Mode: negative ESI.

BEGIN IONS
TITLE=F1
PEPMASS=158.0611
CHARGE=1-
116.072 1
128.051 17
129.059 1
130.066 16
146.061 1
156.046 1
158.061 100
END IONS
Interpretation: Putatively Indole-3-acetaldehyde (C10H9NO, [M-H]-): O=CCc1c[nH]c2ccccc12. (Organoheterocyclic compounds / Indoles and derivatives).
Assigned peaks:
128.051 C9H6N- loss of CH2O
130.066 C9H8N- loss of CO
158.061 C10H8NO- precursor

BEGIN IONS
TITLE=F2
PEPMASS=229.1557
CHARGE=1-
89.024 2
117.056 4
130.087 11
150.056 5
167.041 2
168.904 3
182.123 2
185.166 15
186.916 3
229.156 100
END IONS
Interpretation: Likely formula C11H22N2O3 ([M-H]-, ion C11H21N2O3-). Likely class: Carboxylic acids and derivatives.
Candidates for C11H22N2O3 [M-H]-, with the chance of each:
Valylleucine, CC(C)CC(NC(=O)C(N)C(C)C)C(=O)O (0.26)
ValylIsoleucine, CCC(C)C(NC(=O)C(N)C(C)C)C(=O)O (0.15)
other (0.59)
Assigned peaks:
89.024 C3H5O3- loss of C8H16N2
117.056 C5H9O3- loss of C6H12N2
130.087 C6H12NO2- loss of C5H9NO
185.166 C10H21N2O- loss of CO2
229.156 C11H21N2O3- precursor

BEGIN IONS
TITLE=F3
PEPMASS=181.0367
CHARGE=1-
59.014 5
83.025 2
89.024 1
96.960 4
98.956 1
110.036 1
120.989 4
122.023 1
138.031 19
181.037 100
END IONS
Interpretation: Likely formula C6H6N4O3 ([M-H]-, ion C6H5N4O3-). Likely class: Imidazopyrimidines.
Candidates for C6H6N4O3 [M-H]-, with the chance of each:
1-methyluric acid, Cn1c(=O)[nH]c2[nH]c(=O)[nH]c2c1=O (0.30)
9-Methyluric acid, Cn1c(=O)[nH]c2c(=O)[nH]c(=O)[nH]c21 (0.12)
7-hydroxy-4a,5-dihydro-1H-pteridine-2,4-dione, O=C1NC(=O)C2NC=C(O)N=C2N1 (0.08)
7-Methyluric acid, Cn1c(=O)[nH]c2[nH]c(=O)[nH]c(=O)c21 (0.07)
3-methyluric acid, Cn1c(=O)[nH]c(=O)c2[nH]c(=O)[nH]c21 (0.07)
other (0.36)
Assigned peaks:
59.014 C2H3O2- loss of C4H2N4O
83.025 C3H3N2O- loss of C3H2N2O2
110.036 C4H4N3O- loss of C2HNO2
138.031 C5H4N3O2- loss of HNCO
181.037 C6H5N4O3- precursor

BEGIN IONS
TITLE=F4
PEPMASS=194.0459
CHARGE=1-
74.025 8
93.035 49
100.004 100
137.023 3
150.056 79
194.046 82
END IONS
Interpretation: Putatively 4-Hydroxyhippuric acid (C9H9NO4, [M-H]-): O=C(O)CNC(=O)c1ccc(O)cc1. Class: Benzene and substituted derivatives.
Assigned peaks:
74.025 C2H4NO2- glycinate
93.035 C6H5O- (*c1ccc(O)cc1)
100.004 C3H2NO3- loss of C6H6O
150.056 C8H8NO2- loss of CO2
194.046 C9H8NO4- precursor

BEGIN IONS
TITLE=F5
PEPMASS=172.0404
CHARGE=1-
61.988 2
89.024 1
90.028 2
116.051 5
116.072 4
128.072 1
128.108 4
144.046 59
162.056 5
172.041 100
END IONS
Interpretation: Likely formula C10H7NO2 ([M-H]-, ion C10H6NO2-).
Candidates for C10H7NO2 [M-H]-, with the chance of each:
4-Hydroxyquinoline-2-carbaldehyde, O=Cc1cc(=O)c2ccccc2[nH]1 (0.14)
8-hydroxyquinoline-5-carbaldehyde, O=Cc1ccc(O)c2ncccc12 (0.08)
4-oxo-1H-quinoline-5-carbaldehyde, O=Cc1cccc2[nH]ccc(=O)c12 (0.07)
4-oxo-1H-quinoline-3-carbaldehyde, O=Cc1c[nH]c2ccccc2c1=O (0.04)
other (0.67)
Assigned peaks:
116.051 C8H6N- loss of C2O2
144.046 C9H6NO- loss of CO
172.041 C10H6NO2- precursor

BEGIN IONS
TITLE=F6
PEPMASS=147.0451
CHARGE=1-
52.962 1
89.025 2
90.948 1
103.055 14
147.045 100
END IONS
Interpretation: Ion formula C9H7O2-; adduct and structure open.
Assigned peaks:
103.055 C8H7- loss of CO2
147.045 C9H7O2- precursor

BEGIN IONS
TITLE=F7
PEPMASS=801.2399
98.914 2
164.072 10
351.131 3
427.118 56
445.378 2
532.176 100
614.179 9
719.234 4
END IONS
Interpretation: Not annotated.

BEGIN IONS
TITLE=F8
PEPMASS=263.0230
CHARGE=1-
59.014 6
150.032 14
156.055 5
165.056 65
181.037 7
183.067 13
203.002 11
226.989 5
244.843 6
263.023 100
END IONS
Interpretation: Ion formula C9H11O7S-; adduct and structure open.
Assigned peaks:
59.014 C2H3O2-
150.032 C8H6O3-•
165.056 C9H9O3- loss of H2O4S
183.067 C9H11O4- loss of SO3
203.002 C7H7O5S- loss of C2H4O2
263.023 C9H11O7S- precursor

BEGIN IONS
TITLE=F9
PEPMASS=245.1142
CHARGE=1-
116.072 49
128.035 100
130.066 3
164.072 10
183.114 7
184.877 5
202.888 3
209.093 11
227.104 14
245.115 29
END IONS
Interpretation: Ion formula C10H17N2O5-; adduct and structure open. Likely class: Carboxylic acids and derivatives.
Assigned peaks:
116.072 C5H10NO2- loss of C5H7NO3
128.035 C5H6NO3- loss of C5H11NO2
164.072 C9H10NO2- loss of CH7NO3
183.114 C9H15N2O2- loss of CH2O3
209.093 C10H13N2O3- loss of 2 H2O
227.104 C10H15N2O4- loss of H2O
245.115 C10H17N2O5- precursor

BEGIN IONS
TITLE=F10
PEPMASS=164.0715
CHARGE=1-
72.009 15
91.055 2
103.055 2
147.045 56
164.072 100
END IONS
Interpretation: Phenylalanine, NC(Cc1ccccc1)C(=O)O; C9H11NO2, [M-H]-. No standard was run. Likely class: Carboxylic acids and derivatives.
Candidates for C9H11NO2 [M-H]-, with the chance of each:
Phenylalanine, NC(Cc1ccccc1)C(=O)O (0.97)
other (0.03)
Assigned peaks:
72.009 C2H2NO2- loss of C7H8
147.045 C9H7O2- loss of NH3
164.072 C9H10NO2- precursor

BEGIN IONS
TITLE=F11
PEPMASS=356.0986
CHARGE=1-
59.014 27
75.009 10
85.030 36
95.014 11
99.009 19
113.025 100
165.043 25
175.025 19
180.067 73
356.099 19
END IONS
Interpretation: Likely formula C15H19NO9 ([M-H]-, ion C15H18NO9-). Likely class: Organooxygen compounds.
Candidates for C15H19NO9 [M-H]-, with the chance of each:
2-methoxyacetaminophen glucuronide, COc1cc(OC2OC(C(=O)O)C(O)C(O)C2O)ccc1NC(C)=O (0.07)
COc1cc(NC(C)=O)ccc1OC1OC(C(=O)O)C(O)C(O)C1O (0.04)
other (0.89)
Assigned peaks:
59.014 C2H3O2-
75.009 C2H3O3-
85.030 C4H5O2-
95.014 C5H3O2-
99.009 C4H3O3-
113.025 C5H5O3-
165.043 C8H7NO3-•
175.025 C6H7O6- loss of C9H11NO3
180.067 C9H10NO3- loss of C6H8O6
356.099 C15H18NO9- precursor

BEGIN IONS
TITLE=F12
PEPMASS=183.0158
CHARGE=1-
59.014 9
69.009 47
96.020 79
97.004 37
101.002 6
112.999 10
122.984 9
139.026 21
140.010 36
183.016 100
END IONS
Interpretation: Likely formula C5H4N4O4 ([M-H]-, ion C5H3N4O4-).
Candidates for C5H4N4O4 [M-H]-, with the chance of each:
5-Hydroxyisourate, O=C1N=C(O)C2(O)NC(O)=NC2=N1 (0.30)
1,3,6,8-Tetraazaspiro[4.4]nonane-2,4,7,9-tetrone, O=C1NC(=O)C2(N1)NC(=O)NC2=O (0.16)
1-hydroxy-7,9-dihydro-3H-purine-2,6,8-trione, O=c1[nH]c2[nH]c(=O)n(O)c(=O)c2[nH]1 (0.09)
O=C1NC(=O)C23NC(=O)NC2(N1)O3 (0.07)
8,8-dihydroxy-3H-purine-2,6-dione, O=c1[nH]c(=O)c2c([nH]1)=NC(O)(O)N=2 (0.06)
other (0.32)
Assigned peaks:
59.014 C2H3O2- loss of C3N4O2
69.009 C2HN2O- loss of C3H2N2O3
96.020 C3H2N3O- loss of C2HNO3
97.004 C3HN2O2- loss of C2H2N2O2
112.999 C3HN2O3- loss of C2H2N2O
139.026 C4H3N4O2- loss of CO2
140.010 C4H2N3O3- loss of HNCO
183.016 C5H3N4O4- precursor

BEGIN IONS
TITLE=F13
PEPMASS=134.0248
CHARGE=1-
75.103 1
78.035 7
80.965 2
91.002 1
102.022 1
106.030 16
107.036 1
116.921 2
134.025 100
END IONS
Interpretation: Likely formula C7H5NO2 ([M-H]-, ion C7H4NO2-).
Candidates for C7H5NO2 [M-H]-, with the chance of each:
2,6-Diformylpyridine, O=Cc1cccc(C=O)n1 (0.26)
6-hydroxypyrrolizin-3-one, O=C1C=Cc2cc(O)cn21 (0.03)
other (0.71)
Assigned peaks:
78.035 C5H4N- loss of C2O2
106.030 C6H4NO- loss of CO
134.025 C7H4NO2- precursor

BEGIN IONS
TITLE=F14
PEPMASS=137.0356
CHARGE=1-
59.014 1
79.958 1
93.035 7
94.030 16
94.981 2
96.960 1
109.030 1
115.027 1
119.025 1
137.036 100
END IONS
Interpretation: Ion formula C6H5N2O2-; adduct and structure open. Likely class: Pyridines and derivatives.
Assigned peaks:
94.030 C5H4NO- loss of HNCO
137.036 C6H5N2O2- precursor

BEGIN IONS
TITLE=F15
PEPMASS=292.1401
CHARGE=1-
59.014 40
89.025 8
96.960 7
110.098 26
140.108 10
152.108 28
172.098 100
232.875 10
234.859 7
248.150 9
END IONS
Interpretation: Likely formula C12H23NO7 ([M-H]-, ion C12H22NO7-).
Candidates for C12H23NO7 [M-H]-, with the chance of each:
CC(C)CC(NC(C=O)C(O)C(O)C(O)CO)C(=O)O (0.30)
CCC(C)C(NC(C=O)C(O)C(O)C(O)CO)C(=O)O (in silico) (0.07)
other (0.63)
Assigned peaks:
59.014 C2H3O2-
89.025 C3H5O3-
110.098 C7H12N- loss of C5H10O7
140.108 C8H14NO- loss of C4H8O6
152.108 C9H14NO- loss of C3H8O6
172.098 C8H14NO3- loss of C4H8O4
248.150 C11H22NO5- loss of CO2

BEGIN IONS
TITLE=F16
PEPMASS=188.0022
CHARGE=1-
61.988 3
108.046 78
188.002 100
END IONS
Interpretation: Likely formula C6H7NO4S ([M-H]-, ion C6H6NO4S-).
Candidates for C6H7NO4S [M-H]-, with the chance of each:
Cc1ccc(OS(=O)(=O)O)cn1 (in silico) (0.11)
2-aminophenol-4-sulfonic acid, Nc1cc(S(=O)(=O)O)ccc1O (0.09)
(3-methyl-2-pyridinyl) hydrogen sulfate, Cc1cccnc1OS(=O)(=O)O (0.05)
2-Aminophenyl sulfate, Nc1ccccc1OS(=O)(=O)O (0.04)
other (0.71)
Assigned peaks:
108.046 C6H6NO- loss of SO3
188.002 C6H6NO4S- precursor

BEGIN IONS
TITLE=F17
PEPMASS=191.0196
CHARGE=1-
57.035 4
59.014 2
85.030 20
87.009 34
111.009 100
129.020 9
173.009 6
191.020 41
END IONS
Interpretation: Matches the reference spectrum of Citric acid. Formula C6H8O7, ion [M-H]-, structure O=C(O)CC(O)(CC(=O)O)C(=O)O. Compound class: Carboxylic acids and derivatives.
Assigned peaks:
57.035 C3H5O- loss of C3H2O6
85.030 C4H5O2- loss of C2H2O5
87.009 C3H3O3- loss of C3H4O4
111.009 C5H3O3- loss of CH4O4
129.020 C5H5O4- loss of CH2O3
173.009 C6H5O6- loss of H2O
191.020 C6H7O7- precursor

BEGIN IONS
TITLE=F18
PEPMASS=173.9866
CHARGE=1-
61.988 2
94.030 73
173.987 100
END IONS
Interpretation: Likely formula C5H5NO4S ([M-H]-, ion C5H4NO4S-).
Assigned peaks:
94.030 C5H4NO- loss of SO3
173.987 C5H4NO4S- precursor

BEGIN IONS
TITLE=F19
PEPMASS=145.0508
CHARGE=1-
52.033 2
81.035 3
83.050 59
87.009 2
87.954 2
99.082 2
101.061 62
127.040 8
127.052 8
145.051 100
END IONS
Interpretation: Ion formula C6H9O4-; adduct and structure open. Likely class: Fatty Acyls.
Assigned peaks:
81.035 C5H5O- loss of CH2O2 + H2O
83.050 C5H7O- loss of CH2O3
101.061 C5H9O2- loss of CO2
127.040 C6H7O3- loss of H2O
145.051 C6H9O4- precursor

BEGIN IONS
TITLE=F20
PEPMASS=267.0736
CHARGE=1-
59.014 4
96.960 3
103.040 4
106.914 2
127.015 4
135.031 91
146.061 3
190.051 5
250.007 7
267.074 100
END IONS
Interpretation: Ion formula C10H11N4O5-; adduct and structure open.
Assigned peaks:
59.014 C2H3O2-
103.040 C4H7O3- loss of C6H4N4O2
135.031 C5H3N4O- loss of C5H8O4
267.074 C10H11N4O5- precursor

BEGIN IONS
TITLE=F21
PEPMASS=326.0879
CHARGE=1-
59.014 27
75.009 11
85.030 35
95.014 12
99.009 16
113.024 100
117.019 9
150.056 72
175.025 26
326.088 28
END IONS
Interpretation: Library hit: Acetaminophen glucuronide; C14H17NO8; [M-H]-; CC(=O)Nc1ccc(OC2OC(C(=O)O)C(O)C(O)C2O)cc1. Stereochemistry is not determined. Compound class: Organic oxygen compounds > Organooxygen compounds.
Assigned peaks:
59.014 C2H3O2-
75.009 C2H3O3-
85.030 C4H5O2-
95.014 C5H3O2-
99.009 C4H3O3-
113.024 C5H5O3-
117.019 C4H5O4-
150.056 C8H8NO2- loss of C6H8O6
175.025 C6H7O6- loss of C8H9NO2
326.088 C14H16NO8- precursor

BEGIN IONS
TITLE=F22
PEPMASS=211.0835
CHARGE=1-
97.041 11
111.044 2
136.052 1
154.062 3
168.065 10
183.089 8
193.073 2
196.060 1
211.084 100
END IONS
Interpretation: Likely formula C8H12N4O3 ([M-H]-, ion C8H11N4O3-).
Candidates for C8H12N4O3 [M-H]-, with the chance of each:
CN(C=O)c1c(N)n(C)c(=O)n(C)c1=O (0.30)
8-hydroxy-1,3,7-trimethyl-8,9-dihydropurine-2,6-dione, CN1c2c(n(C)c(=O)n(C)c2=O)NC1O (0.04)
other (0.66)
Assigned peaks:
97.041 C4H5N2O- loss of C4H6N2O2
111.044 C4H5N3O-•
136.052 C6H6N3O- loss of C2H5NO2
154.062 C6H8N3O2- loss of C2H3NO
168.065 C6H8N4O2-•
183.089 C7H11N4O2- loss of CO
193.073 C8H9N4O2- loss of H2O
196.060 C7H8N4O3-•
211.084 C8H11N4O3- precursor

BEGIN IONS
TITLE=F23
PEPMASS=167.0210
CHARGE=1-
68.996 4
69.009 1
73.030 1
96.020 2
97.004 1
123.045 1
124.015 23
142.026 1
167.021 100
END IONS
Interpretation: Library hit: Uric acid; C5H4N4O3; [M-H]-; O=c1[nH]c(=O)c2[nH]c(=O)[nH]c2[nH]1. Class: Imidazopyrimidines.
Assigned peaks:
69.009 C2HN2O- loss of C3H2N2O2
96.020 C3H2N3O- loss of C2HNO2
97.004 C3HN2O2- loss of C2H2N2O
124.015 C4H2N3O2- loss of HNCO
167.021 C5H3N4O3- precursor

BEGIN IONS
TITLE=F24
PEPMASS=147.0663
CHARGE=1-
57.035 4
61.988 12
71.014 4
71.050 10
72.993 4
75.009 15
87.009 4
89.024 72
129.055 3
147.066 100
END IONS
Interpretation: Ion formula C6H11O4-; adduct and structure open. Likely class: Fatty Acyls.
Assigned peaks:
57.035 C3H5O- loss of C3H6O3
71.014 C3H3O2- loss of C3H8O2
71.050 C4H7O- loss of C2H4O3
72.993 C2HO3- loss of C4H10O
75.009 C2H3O3- loss of C4H8O
87.009 C3H3O3- loss of C3H8O
89.024 C3H5O3- loss of C3H6O
129.055 C6H9O3- loss of H2O
147.066 C6H11O4- precursor

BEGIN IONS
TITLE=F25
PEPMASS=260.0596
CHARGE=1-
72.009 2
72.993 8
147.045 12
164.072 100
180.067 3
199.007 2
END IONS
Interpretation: Ion formula probably C10H14NO5S-.
Assigned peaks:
72.993 C2HO3- loss of C8H13NO2S
147.045 C9H7O2- loss of CH7NO3S
164.072 C9H10NO2- loss of CH4O3S

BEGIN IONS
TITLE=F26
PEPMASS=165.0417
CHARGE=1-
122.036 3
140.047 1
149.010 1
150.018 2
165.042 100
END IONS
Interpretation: Likely formula C6H6N4O2 ([M-H]-, ion C6H5N4O2-).
Candidates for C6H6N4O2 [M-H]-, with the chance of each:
7-methylxanthine, Cn1cnc2nc(O)nc(O)c21 (0.49)
3-Methylxanthine, Cn1c(=O)[nH]c(=O)c2[nH]cnc21 (0.08)
other (0.43)
Assigned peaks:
122.036 C5H4N3O- loss of HNCO
165.042 C6H5N4O2- precursor

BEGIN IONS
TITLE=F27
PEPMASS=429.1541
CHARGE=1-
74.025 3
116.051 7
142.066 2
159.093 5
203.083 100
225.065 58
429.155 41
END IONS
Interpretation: Ion formula C22H22N4NaO4-; adduct and structure open. This ion alone may not settle the call.
Assigned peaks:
116.051 C8H6N-
159.093 C10H11N2-
203.083 C11H11N2O2-
225.065 C11H10N2NaO2-
429.155 C22H22N4NaO4- precursor

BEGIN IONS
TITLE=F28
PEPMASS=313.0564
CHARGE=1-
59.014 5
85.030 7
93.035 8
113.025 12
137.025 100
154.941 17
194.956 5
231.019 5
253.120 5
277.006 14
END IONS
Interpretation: Likely formula C13H14O9 ([M-H]-, ion C13H13O9-).
Candidates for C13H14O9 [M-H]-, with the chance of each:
O=C(O)c1cccc(OC2OC(C(=O)O)C(O)C(O)C2O)c1 (0.17)
1-Salicylate glucuronide, O=C(O)c1ccccc1OC1OC(C(=O)O)C(O)C(O)C1O (0.15)
O=C(O)c1ccc(OC2OC(C(=O)O)C(O)C(O)C2O)cc1 (0.11)
Salicylacyl glucuronide, O=C(OC1OC(C(=O)O)C(O)C(O)C1O)c1ccccc1O (0.09)
O=C(OC1OC(C(=O)O)C(O)C(O)C1O)c1cccc(O)c1 (0.05)
other (0.43)
Assigned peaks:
59.014 C2H3O2-
85.030 C4H5O2-
93.035 C6H5O-
113.025 C5H5O3-
137.025 C7H5O3- loss of C6H8O6

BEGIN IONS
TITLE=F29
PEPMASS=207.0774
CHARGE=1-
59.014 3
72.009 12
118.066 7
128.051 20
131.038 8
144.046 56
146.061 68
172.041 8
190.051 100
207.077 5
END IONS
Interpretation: Neutral formula C10H12N2O3 ([M-H]-); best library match Kynurenine, SMILES Nc1ccccc1C(=O)CC(N)C(=O)O. Compound class: Organooxygen compounds.
Assigned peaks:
72.009 C2H2NO2- loss of C8H9NO
118.066 C8H8N- loss of C2H3NO3
128.051 C9H6N- loss of CH5NO3
144.046 C9H6NO- loss of CH5NO2
146.061 C9H8NO- loss of CH3NO2
172.041 C10H6NO2- loss of H2O + NH3
190.051 C10H8NO3- loss of NH3
207.077 C10H11N2O3- precursor

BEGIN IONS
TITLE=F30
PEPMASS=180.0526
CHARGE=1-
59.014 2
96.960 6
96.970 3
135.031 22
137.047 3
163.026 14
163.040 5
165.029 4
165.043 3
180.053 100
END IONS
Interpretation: Likely formula C6H7N5O2 ([M-H]-, ion C6H6N5O2-). Likely class: Imidazopyrimidines.
Candidates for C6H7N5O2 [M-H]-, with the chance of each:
2-imino-7-methyl-3H-purine-6,8-diol, Cn1c(=O)[nH]c2[nH]c(N)nc(=O)c21 (0.22)
2-amino-9-methyl-1,7-dihydropurine-6,8-dione, Cn1c(=O)[nH]c2c(=O)[nH]c(N)nc21 (0.19)
2-amino-3-methyl-7,9-dihydropurine-6,8-dione, Cn1c(N)nc(=O)c2[nH]c(=O)[nH]c21 (0.08)
Cn1c(=O)[nH]c2c(N)[nH]c(=O)nc21 (0.08)
2-amino-4a,5,7,8-tetrahydropteridine-4,6-dione, NC1=NC(=O)C2NC(=O)CNC2=N1 (0.04)
other (0.39)
Assigned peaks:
59.014 C2H3O2- loss of C4H3N5
135.031 C5H3N4O- loss of CH3NO
137.047 C5H5N4O- loss of HNCO
180.053 C6H6N5O2- precursor

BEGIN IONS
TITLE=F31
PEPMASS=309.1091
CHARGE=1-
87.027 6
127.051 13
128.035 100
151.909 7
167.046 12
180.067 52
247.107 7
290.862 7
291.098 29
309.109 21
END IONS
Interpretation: Putatively Glutamyltyrosine (C14H18N2O6, [M-H]-): NC(CCC(O)=NC(Cc1ccc(O)cc1)C(=O)O)C(=O)O. Compound class: Organic acids and derivatives > Carboxylic acids and derivatives.
Assigned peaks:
127.051 C5H7N2O2- loss of C9H10O4
128.035 C5H6NO3- loss of C9H11NO3
167.046 C7H7N2O3- loss of C7H10O3
180.067 C9H10NO3- loss of C5H7NO3
291.098 C14H15N2O5- loss of H2O
309.109 C14H17N2O6- precursor

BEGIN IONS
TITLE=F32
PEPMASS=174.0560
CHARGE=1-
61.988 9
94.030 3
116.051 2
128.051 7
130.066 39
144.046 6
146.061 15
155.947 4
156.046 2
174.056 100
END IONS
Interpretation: Ion formula C10H8NO2-; adduct and structure open.
Assigned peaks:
94.030 C5H4NO- loss of C5H4O
116.051 C8H6N- loss of C2H2O2
128.051 C9H6N- loss of CH2O2
130.066 C9H8N- loss of CO2
144.046 C9H6NO- loss of CH2O
146.061 C9H8NO- loss of CO
156.046 C10H6NO- loss of H2O
174.056 C10H8NO2- precursor

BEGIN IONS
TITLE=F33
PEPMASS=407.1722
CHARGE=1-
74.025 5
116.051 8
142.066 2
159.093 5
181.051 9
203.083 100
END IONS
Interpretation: Ion formula C22H23N4O4-; adduct and structure open. Likely class: Carboxylic acids and derivatives.
Assigned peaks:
74.025 C2H4NO2-
116.051 C8H6N-
159.093 C10H11N2-
181.051 C9H9O4-
203.083 C11H11N2O2-

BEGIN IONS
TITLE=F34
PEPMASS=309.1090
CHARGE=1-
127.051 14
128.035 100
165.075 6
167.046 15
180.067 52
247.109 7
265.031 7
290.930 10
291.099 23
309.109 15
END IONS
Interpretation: C14H18N2O6, seen as [M-H]-. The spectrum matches Glutamyltyrosine, NC(CCC(O)=NC(Cc1ccc(O)cc1)C(=O)O)C(=O)O (MSI level 2). (Organic acids and derivatives / Carboxylic acids and derivatives).
Assigned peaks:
127.051 C5H7N2O2- loss of C9H10O4
128.035 C5H6NO3- loss of C9H11NO3
167.046 C7H7N2O3- loss of C7H10O3
180.067 C9H10NO3- loss of C5H7NO3
247.109 C13H15N2O3- loss of CH2O3
291.099 C14H15N2O5- loss of H2O
309.109 C14H17N2O6- precursor

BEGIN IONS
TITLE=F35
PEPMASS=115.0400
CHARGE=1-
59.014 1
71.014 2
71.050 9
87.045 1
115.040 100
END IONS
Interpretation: Likely formula C5H8O3 ([M-H]-, ion C5H7O3-).
Candidates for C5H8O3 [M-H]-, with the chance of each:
5-oxopentanoate, O=CCCCC(=O)O (0.34)
other (0.66)
Assigned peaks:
59.014 C2H3O2- loss of C3H4O
71.014 C3H3O2- loss of C2H4O
71.050 C4H7O- loss of CO2
87.045 C4H7O2- loss of CO
115.040 C5H7O3- precursor

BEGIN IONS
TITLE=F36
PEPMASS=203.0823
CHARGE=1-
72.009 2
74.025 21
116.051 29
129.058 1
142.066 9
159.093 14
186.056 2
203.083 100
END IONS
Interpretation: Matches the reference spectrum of Tryptophan. Formula C11H12N2O2, ion [M-H]-, structure NC(Cc1c[nH]c2ccccc12)C(=O)O. (Organoheterocyclic compounds > Indoles and derivatives).
Assigned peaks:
72.009 C2H2NO2- loss of C9H9N
74.025 C2H4NO2- glycinate
116.051 C8H6N- (*c1c[nH]c2ccccc12)
142.066 C10H8N- loss of CH3NO2
159.093 C10H11N2- loss of CO2
186.056 C11H8NO2- loss of NH3
203.083 C11H11N2O2- precursor

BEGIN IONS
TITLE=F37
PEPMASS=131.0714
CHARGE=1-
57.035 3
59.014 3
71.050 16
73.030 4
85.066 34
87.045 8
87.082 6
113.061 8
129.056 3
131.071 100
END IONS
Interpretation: Ion formula C6H11O3-; adduct and structure open.
Assigned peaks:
57.035 C3H5O- loss of C3H6O2
59.014 C2H3O2- loss of C4H8O
71.050 C4H7O- loss of C2H4O2
73.030 C3H5O2- loss of C3H6O
85.066 C5H9O- loss of CH2O2
87.045 C4H7O2- loss of C2H4O
87.082 C5H11O- loss of CO2
113.061 C6H9O2- loss of H2O
131.071 C6H11O3- precursor

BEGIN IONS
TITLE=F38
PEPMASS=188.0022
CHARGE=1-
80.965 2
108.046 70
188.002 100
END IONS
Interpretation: Likely formula C6H7NO4S ([M-H]-, ion C6H6NO4S-).
Assigned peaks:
108.046 C6H6NO- loss of SO3
188.002 C6H6NO4S- precursor
